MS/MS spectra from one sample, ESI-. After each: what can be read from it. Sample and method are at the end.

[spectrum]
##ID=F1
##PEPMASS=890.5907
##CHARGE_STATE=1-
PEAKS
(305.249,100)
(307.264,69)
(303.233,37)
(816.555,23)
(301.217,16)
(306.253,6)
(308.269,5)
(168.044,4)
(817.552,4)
Lipid: PC 40:7 (C48H82NO8P, [M+CH3COO]-). Observed at 9.7 min. Energy setting: 30.
Fragment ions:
816.555 C47H79NO8P- (loss of C3H6O2)
307.264 C20H35O2-
305.249 C20H33O2-
303.233 C20H31O2-
301.217 C20H29O2-
168.044 C4H11NO4P-

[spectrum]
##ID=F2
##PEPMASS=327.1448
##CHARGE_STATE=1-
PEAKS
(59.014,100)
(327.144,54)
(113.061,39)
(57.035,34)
The ion is C16H23O7-. Observed at 9.7 min. Energy setting: 30.
Fragment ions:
327.144 C16H23O7- precursor
113.061 C6H9O2-
59.014 C2H3O2-
57.035 C3H5O-

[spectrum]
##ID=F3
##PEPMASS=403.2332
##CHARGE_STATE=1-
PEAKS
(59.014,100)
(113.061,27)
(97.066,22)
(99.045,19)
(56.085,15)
The ion is C20H35O8-. Observed at 9.7 min. Energy setting: 30.
Fragment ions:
113.061 C6H9O2-
99.045 C5H7O2-
97.066 C6H9O-
59.014 C2H3O2-

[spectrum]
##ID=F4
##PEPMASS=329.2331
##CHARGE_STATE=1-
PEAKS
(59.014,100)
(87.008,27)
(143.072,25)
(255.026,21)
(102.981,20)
The ion is C18H33O5-. Observed at 9.7 min. Energy setting: 30.
Fragment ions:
143.072 C7H11O3-
87.008 C3H3O3-
59.014 C2H3O2-

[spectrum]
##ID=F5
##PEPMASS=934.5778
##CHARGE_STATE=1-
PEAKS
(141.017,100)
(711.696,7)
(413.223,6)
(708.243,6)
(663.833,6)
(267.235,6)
Unknown. Observed at 9.7 min. Energy setting: 30.

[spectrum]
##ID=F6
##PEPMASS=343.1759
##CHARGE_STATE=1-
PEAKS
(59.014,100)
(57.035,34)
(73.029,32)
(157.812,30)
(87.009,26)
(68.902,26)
The ion is C17H27O7-. Observed at 9.7 min. Energy setting: 30.
Fragment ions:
87.009 C3H3O3-
73.029 C3H5O2-
59.014 C2H3O2-
57.035 C3H5O-

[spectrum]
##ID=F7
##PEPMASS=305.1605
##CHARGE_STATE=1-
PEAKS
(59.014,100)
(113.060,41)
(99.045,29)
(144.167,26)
The ion is C14H25O7-. Observed at 9.7 min. Energy setting: 30.
Fragment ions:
113.060 C6H9O2-
99.045 C5H7O2-
59.014 C2H3O2-

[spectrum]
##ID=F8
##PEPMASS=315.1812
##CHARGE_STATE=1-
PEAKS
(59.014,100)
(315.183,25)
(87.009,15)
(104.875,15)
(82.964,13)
The ion is C16H27O6-. Observed at 9.7 min. Energy setting: 30.
Fragment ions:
315.183 C16H27O6- precursor
87.009 C3H3O3-
59.014 C2H3O2-

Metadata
Organism or sample type: Caenorhabditis elegans
Mass spectrometer: Thermo Orbitrap ID-X Tribrid
Sample metadata: genotype: osm-8(dr170) ptr-23(dr180) double mutant; method: negative mode lipidomics, C18; time: day 1 adult; material: whole worms (day 1 adults); medium: NGM plates with OP50, 51 mM NaCl; sample source: C.Elegans tissue
Study: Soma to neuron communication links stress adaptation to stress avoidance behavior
